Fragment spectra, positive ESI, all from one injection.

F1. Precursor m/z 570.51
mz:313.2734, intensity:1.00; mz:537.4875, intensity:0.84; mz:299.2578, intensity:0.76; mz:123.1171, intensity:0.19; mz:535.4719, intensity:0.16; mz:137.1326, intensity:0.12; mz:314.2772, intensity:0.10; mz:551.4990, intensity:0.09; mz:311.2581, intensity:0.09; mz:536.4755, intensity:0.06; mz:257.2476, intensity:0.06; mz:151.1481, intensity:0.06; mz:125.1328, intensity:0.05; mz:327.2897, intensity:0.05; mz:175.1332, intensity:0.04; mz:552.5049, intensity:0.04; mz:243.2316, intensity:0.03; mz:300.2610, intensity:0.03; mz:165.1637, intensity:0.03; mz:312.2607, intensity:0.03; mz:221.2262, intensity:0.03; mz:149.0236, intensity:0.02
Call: DG 31:1, C34H64O5, [M+NH4]+; diacylglycerol by its class-specific fragments. Sum composition; the individual chains are not resolved. RT = 58.9 min.
Fragment ions: 123.1171 = C9H15+ | 125.1328 = C9H17+ | 137.1326 = C10H17+ | 151.1481 = C11H19+ | 327.2897 = C20H39O3+

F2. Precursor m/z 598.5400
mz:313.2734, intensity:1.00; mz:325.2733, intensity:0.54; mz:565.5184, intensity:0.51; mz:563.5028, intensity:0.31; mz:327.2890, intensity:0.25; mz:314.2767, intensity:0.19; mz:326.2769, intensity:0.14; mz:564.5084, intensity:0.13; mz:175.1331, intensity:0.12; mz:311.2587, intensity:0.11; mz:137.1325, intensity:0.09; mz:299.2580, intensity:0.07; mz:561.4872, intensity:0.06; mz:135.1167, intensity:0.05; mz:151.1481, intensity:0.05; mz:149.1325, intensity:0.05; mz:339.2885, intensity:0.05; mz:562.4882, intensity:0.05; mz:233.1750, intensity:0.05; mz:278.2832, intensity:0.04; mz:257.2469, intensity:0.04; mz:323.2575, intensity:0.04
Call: diacylglycerol; DG 16:0_17:1; C36H68O5; [M+NH4]+. Chain lengths come from the fragments; sn-positions and double-bond positions are open. RT = 59.0 min.
Fragment ions: 135.1167 = C10H15+ | 137.1325 = C10H17+ | 149.1325 = C11H17+ | 151.1481 = C11H19+ | 233.1750 = C12H25O4+ | 311.2587 = C19H35O3+

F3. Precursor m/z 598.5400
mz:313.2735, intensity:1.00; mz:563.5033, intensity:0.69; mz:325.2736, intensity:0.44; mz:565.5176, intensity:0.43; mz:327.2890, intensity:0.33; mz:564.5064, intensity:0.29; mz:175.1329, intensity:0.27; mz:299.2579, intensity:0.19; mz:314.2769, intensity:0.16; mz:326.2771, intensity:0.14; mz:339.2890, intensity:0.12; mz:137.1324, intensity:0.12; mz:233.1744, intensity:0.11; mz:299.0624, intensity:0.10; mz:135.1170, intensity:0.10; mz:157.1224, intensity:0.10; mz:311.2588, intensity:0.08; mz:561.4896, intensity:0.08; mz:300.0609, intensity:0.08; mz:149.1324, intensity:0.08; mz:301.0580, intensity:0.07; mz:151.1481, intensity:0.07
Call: Head-group and chain ions give diacylglycerol: DG 16:0_17:1, C36H68O5, [M+NH4]+. RT = 59.4 min.
Fragment ions: 135.1170 = C10H15+ | 137.1324 = C10H17+ | 149.1324 = C11H17+ | 151.1481 = C11H19+ | 157.1224 = C9H17O2+ | 311.2588 = C19H35O3+

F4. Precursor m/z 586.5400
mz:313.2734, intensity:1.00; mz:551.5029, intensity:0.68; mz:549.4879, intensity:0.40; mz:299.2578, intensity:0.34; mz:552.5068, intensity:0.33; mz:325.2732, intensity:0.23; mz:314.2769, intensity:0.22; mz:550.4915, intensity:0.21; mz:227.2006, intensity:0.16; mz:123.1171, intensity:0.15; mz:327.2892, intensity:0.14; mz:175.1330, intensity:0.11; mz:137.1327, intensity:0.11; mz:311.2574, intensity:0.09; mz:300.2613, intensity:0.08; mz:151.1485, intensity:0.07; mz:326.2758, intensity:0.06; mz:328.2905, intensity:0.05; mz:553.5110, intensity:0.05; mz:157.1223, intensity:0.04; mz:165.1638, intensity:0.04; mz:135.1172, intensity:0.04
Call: [M+NH4]+ of DG 32:0, C35H68O5 (rule-based lipid annotation). Only the total of carbons and double bonds is known. RT = 59.5 min.
Fragment ions: 123.1171 = C9H15+ | 135.1172 = C10H15+ | 137.1327 = C10H17+ | 151.1485 = C11H19+ | 157.1223 = C9H17O2+ | 165.1638 = C12H21+ | 227.2006 = C14H27O2+

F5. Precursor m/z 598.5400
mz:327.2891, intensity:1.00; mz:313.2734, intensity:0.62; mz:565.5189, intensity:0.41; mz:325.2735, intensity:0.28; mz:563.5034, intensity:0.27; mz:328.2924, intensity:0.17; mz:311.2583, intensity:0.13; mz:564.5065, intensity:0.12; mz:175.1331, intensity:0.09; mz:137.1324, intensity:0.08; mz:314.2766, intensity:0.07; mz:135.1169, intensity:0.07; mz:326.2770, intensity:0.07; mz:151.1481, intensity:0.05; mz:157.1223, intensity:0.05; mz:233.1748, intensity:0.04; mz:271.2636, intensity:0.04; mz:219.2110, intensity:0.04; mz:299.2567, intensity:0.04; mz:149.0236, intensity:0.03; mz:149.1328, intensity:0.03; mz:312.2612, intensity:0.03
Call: [M+NH4]+ of DG 33:1, C36H68O5 (rule-based lipid annotation). Only the total of carbons and double bonds is known. RT = 59.9 min.
Fragment ions: 135.1169 = C10H15+ | 137.1324 = C10H17+ | 151.1481 = C11H19+ | 157.1223 = C9H17O2+ | 233.1748 = C12H25O4+ | 311.2583 = C19H35O3+

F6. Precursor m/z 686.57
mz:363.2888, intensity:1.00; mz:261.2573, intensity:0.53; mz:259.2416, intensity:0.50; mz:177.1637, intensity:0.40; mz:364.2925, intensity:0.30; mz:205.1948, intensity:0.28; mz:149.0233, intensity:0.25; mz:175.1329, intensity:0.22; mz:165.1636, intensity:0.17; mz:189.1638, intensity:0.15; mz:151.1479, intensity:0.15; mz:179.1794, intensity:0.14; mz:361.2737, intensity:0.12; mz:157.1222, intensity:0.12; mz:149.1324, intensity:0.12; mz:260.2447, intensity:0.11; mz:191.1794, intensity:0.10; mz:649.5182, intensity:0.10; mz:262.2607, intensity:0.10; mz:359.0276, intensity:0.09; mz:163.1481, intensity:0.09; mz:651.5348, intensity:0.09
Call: [M+NH4]+ of DG 20:3_20:3, C43H72O5 (rule-based lipid annotation). RT = 60.2 min.
Fragment ions: 149.1324 = C11H17+ | 151.1479 = C11H19+ | 157.1222 = C9H17O2+ | 163.1481 = C12H19+ | 165.1636 = C12H21+ | 177.1637 = C13H21+ | 179.1794 = C13H23+ | 189.1638 = C14H21+ | 191.1794 = C14H23+

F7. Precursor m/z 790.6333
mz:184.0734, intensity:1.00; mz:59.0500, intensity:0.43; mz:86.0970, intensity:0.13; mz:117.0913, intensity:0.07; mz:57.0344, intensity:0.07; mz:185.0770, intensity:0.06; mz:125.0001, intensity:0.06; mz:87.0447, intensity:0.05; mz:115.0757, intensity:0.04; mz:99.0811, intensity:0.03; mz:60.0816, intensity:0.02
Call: Fragments are those of a phosphatidylcholine. Mass fits PC 36:0, C44H88NO8P, as [M+H]+. RT = 60.3 min.
Fragment ions: 57.0344 = C3H5O+ | 59.0500 = C3H7O+ | 86.0970 = C5H12N+ | 87.0447 = C4H7O2+ | 117.0913 = C6H13O2+ | 125.0001 = C2H6O4P+ | 184.0734 = C5H15NO4P+

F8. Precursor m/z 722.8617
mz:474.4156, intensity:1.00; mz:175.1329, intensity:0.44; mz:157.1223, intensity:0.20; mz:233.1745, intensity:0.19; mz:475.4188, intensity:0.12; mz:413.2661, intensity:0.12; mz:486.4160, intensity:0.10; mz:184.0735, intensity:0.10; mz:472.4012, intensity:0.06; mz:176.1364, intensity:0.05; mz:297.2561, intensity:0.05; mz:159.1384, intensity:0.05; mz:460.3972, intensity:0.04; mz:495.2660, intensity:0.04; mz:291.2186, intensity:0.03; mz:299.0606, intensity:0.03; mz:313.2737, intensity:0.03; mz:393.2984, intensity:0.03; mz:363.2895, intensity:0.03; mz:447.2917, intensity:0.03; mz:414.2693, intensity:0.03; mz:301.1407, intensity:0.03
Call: Unknown. RT = 60.4 min

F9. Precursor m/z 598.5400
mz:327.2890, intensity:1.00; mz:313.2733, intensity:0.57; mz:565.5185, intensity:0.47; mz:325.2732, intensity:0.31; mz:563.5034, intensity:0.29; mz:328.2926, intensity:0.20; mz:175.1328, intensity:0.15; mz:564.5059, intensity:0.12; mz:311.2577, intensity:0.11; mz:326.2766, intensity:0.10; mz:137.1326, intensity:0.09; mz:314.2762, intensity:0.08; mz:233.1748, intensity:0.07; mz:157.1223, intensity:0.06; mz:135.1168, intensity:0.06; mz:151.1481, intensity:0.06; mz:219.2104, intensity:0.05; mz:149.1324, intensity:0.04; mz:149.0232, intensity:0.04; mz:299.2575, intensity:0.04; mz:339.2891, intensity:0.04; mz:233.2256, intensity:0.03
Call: Fragments are those of a diacylglycerol. Mass fits DG 33:1, C36H68O5, as [M+NH4]+. Sum composition; the individual chains are not resolved. RT = 60.4 min.
Fragment ions: 135.1168 = C10H15+ | 137.1326 = C10H17+ | 149.1324 = C11H17+ | 151.1481 = C11H19+ | 157.1223 = C9H17O2+ | 233.1748 = C12H25O4+

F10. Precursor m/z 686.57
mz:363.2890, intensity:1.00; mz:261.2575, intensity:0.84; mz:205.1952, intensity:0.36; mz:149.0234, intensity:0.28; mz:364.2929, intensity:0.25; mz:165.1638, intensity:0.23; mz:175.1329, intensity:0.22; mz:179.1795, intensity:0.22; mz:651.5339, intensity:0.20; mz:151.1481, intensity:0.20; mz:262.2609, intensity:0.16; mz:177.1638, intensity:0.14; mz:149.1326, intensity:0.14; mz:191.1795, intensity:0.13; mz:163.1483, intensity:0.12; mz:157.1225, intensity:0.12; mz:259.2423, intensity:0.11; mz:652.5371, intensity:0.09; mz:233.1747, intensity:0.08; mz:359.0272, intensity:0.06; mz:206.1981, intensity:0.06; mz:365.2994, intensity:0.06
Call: Fragments are those of a diacylglycerol. Mass fits DG 20:3_20:3, C43H72O5, as [M+NH4]+. RT = 60.6 min.
Fragment ions: 149.1326 = C11H17+ | 151.1481 = C11H19+ | 157.1225 = C9H17O2+ | 163.1483 = C12H19+ | 165.1638 = C12H21+ | 177.1638 = C13H21+ | 179.1795 = C13H23+ | 191.1795 = C14H23+ | 205.1952 = C15H25+ | 259.2423 = C19H31+

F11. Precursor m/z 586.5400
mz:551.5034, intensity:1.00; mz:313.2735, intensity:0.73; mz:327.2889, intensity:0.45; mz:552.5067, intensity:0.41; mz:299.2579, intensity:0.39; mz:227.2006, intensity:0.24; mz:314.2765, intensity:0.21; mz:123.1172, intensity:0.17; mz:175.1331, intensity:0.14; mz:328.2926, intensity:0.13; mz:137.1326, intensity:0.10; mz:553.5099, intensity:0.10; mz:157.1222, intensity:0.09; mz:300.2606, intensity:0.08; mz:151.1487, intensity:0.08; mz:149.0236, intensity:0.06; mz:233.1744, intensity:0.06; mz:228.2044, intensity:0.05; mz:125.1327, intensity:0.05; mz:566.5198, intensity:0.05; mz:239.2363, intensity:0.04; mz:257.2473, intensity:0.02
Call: Fragments are those of a diacylglycerol. Mass fits DG 32:0, C35H68O5, as [M+NH4]+. Only the total of carbons and double bonds is known. RT = 60.8 min.
Fragment ions: 123.1172 = C9H15+ | 125.1327 = C9H17+ | 137.1326 = C10H17+ | 151.1487 = C11H19+ | 157.1222 = C9H17O2+ | 227.2006 = C14H27O2+

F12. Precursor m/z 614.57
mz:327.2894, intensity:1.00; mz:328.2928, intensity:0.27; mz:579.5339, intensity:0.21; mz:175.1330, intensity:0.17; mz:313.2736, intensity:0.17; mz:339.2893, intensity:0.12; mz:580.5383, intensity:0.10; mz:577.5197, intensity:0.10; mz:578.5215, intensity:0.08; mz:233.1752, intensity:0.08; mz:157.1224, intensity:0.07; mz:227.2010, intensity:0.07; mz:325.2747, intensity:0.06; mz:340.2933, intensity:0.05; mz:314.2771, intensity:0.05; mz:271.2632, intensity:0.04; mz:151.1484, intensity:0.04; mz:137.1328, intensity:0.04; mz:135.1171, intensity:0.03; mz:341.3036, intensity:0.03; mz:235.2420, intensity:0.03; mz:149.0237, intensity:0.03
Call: [M+NH4]+ of DG 17:0_17:0, C37H72O5 (rule-based lipid annotation). Branching and the place of the chain on the backbone are not determined. RT = 61.9 min.
Fragment ions: 157.1224 = C9H17O2+ | 227.2010 = C14H27O2+ | 233.1752 = C12H25O4+ | 325.2747 = C20H37O3+

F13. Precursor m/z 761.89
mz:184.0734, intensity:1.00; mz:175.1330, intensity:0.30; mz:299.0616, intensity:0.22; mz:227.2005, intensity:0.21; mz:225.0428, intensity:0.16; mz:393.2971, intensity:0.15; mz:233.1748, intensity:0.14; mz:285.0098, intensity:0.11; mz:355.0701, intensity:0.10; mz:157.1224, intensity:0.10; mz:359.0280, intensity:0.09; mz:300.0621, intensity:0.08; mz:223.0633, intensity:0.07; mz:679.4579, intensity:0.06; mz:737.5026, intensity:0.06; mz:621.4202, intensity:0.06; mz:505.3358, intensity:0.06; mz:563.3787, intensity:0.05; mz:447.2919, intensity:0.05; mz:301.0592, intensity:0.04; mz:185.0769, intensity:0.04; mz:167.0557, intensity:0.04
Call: Unassigned. RT = 62.0 min

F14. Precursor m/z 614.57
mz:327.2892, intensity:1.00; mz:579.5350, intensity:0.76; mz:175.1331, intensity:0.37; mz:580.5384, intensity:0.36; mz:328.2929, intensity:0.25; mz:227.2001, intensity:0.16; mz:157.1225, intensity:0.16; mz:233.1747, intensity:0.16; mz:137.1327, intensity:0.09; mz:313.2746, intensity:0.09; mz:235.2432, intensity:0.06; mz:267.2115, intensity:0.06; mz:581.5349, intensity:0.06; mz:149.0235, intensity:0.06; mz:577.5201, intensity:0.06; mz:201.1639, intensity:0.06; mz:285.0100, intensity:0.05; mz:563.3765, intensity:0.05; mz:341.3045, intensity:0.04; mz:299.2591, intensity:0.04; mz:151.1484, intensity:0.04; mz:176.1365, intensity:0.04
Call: DG 17:0_17:0, C37H72O5, [M+NH4]+; diacylglycerol by its class-specific fragments. Branching and the place of the chain on the backbone are not determined. RT = 62.6 min.
Fragment ions: 137.1327 = C10H17+ | 151.1484 = C11H19+ | 157.1225 = C9H17O2+ | 201.1639 = C15H21+ | 235.2432 = C17H31+ | 267.2115 = C20H27+ | 299.2591 = C18H35O3+ | 313.2746 = C19H37O3+

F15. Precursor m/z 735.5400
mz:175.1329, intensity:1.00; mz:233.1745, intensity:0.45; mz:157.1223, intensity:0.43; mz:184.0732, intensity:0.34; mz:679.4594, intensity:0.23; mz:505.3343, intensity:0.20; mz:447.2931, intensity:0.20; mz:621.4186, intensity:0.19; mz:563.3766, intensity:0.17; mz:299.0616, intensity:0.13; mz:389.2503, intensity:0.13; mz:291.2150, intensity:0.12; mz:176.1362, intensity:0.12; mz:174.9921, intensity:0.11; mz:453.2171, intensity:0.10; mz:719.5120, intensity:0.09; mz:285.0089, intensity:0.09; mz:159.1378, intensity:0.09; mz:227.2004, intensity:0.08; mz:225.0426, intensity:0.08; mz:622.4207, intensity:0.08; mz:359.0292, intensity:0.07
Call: No confident match or formula. RT = 63.7 min

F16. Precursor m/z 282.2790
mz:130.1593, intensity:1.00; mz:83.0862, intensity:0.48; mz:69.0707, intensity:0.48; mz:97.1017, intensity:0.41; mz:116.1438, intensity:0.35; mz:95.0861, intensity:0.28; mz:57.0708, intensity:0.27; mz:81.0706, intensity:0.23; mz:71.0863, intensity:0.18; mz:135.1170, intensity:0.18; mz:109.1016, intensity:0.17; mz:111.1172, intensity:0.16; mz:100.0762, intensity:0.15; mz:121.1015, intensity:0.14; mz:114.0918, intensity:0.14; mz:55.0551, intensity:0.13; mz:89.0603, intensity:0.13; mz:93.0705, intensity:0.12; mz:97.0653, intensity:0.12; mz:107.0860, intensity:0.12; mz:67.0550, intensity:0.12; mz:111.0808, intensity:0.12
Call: Ion C18H36NO+; neutral C18H35NO, RDBE 2; structure open. RT = 64.3 min.
Fragment ions: 55.0551 = C4H7+ | 57.0708 = C4H9+ | 67.0550 = C5H7+ | 69.0707 = C5H9+ | 71.0863 = C5H11+ | 81.0706 = C6H9+ | 83.0862 = C6H11+ | 93.0705 = C7H9+ | 95.0861 = C7H11+ | 97.0653 = C6H9O+ | 97.1017 = C7H13+ | 100.0762 = C5H10NO+ | 107.0860 = C8H11+ | 109.1016 = C8H13+ | 111.0808 = C7H11O+ | 111.1172 = C8H15+ | 114.0918 = C6H12NO+ | 116.1438 = C7H18N+ | 121.1015 = C9H13+ | 130.1593 = C8H20N+ | 135.1170 = C10H15+

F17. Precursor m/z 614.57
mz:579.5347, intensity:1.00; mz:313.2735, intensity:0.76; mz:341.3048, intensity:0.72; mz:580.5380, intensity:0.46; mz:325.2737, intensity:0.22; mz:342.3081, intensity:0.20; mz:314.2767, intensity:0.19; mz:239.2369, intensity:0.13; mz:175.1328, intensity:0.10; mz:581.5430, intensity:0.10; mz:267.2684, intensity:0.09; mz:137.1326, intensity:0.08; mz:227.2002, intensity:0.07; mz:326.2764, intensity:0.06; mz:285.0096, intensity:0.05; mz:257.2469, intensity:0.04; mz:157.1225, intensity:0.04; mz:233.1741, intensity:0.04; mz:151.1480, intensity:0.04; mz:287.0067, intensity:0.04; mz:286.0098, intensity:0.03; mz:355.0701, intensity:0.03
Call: Fragments are those of a diacylglycerol. Mass fits DG 16:0_18:0, C37H72O5, as [M+NH4]+. RT = 64.5 min.
Fragment ions: 137.1326 = C10H17+

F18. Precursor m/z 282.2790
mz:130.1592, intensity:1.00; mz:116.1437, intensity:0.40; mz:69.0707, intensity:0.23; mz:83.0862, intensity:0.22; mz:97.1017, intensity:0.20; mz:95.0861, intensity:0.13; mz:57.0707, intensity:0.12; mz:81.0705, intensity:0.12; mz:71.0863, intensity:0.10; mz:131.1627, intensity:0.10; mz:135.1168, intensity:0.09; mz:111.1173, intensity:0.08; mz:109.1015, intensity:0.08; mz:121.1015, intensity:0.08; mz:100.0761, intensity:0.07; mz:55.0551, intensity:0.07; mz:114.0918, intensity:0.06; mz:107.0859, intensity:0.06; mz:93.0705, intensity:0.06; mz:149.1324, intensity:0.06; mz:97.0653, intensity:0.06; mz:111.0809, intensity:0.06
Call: Level 4: C18H35NO | [M+H]+. RT = 66.0 min.
Fragment ions: 55.0551 = C4H7+ | 57.0707 = C4H9+ | 69.0707 = C5H9+ | 71.0863 = C5H11+ | 81.0705 = C6H9+ | 83.0862 = C6H11+ | 93.0705 = C7H9+ | 95.0861 = C7H11+ | 97.0653 = C6H9O+ | 97.1017 = C7H13+ | 100.0761 = C5H10NO+ | 107.0859 = C8H11+ | 109.1015 = C8H13+ | 111.0809 = C7H11O+ | 111.1173 = C8H15+ | 114.0918 = C6H12NO+ | 116.1437 = C7H18N+ | 121.1015 = C9H13+ | 130.1592 = C8H20N+ | 135.1168 = C10H15+ | 149.1324 = C11H17+

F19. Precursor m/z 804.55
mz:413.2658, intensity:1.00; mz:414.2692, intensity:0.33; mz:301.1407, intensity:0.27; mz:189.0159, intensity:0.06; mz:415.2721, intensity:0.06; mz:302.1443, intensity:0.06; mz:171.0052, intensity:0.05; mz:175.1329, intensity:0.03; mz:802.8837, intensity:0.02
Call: Unassigned. RT = 68.8 min

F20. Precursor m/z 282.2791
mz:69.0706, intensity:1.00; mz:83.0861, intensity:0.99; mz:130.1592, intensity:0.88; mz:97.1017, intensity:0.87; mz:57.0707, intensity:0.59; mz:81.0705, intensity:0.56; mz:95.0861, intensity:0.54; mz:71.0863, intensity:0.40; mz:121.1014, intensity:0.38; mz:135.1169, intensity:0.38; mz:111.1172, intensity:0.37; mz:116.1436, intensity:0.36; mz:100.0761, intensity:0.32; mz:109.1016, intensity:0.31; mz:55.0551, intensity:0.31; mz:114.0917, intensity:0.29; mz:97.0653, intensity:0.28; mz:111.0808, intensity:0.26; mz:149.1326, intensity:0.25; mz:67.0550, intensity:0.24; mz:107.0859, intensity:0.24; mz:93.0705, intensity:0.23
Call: Lipid FA 18:1 amide (C18H35NO, [M+H]+), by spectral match. The chain is known only by its carbons and double bonds. (fatty acid amide). RT = 69.1 min.
Fragment ions: 55.0551 = C4H7+ | 57.0707 = C4H9+ | 67.0550 = C5H7+ | 69.0706 = C5H9+ | 71.0863 = C5H11+ | 81.0705 = C6H9+ | 83.0861 = C6H11+ | 93.0705 = C7H9+ | 95.0861 = C7H11+ | 97.0653 = C6H9O+ | 97.1017 = C7H13+ | 100.0761 = C5H10NO+ | 107.0859 = C8H11+ | 109.1016 = C8H13+ | 111.0808 = C7H11O+ | 111.1172 = C8H15+ | 114.0917 = C6H12NO+ | 121.1014 = C9H13+ | 135.1169 = C10H15+ | 149.1326 = C11H17+

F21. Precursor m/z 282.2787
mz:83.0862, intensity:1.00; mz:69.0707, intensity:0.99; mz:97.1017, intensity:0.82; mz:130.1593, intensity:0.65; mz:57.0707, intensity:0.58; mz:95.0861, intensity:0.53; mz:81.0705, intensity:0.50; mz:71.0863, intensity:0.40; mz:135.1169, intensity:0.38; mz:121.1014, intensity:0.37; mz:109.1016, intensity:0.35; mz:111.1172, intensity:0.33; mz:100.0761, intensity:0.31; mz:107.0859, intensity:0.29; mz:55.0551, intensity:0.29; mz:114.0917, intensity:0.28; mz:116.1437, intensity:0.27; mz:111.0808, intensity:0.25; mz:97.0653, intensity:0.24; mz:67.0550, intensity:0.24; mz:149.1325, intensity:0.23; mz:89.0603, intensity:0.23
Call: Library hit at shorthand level: FA 18:1 amide | C18H35NO | [M+H]+. Belongs to fatty acid amide. RT = 70.0 min.
Fragment ions: 55.0551 = C4H7+ | 57.0707 = C4H9+ | 67.0550 = C5H7+ | 69.0707 = C5H9+ | 71.0863 = C5H11+ | 81.0705 = C6H9+ | 83.0862 = C6H11+ | 95.0861 = C7H11+ | 97.0653 = C6H9O+ | 97.1017 = C7H13+ | 100.0761 = C5H10NO+ | 107.0859 = C8H11+ | 109.1016 = C8H13+ | 111.0808 = C7H11O+ | 111.1172 = C8H15+ | 114.0917 = C6H12NO+ | 121.1014 = C9H13+ | 135.1169 = C10H15+ | 149.1325 = C11H17+

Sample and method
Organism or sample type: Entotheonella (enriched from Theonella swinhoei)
Instrument: Q Exactive
Title: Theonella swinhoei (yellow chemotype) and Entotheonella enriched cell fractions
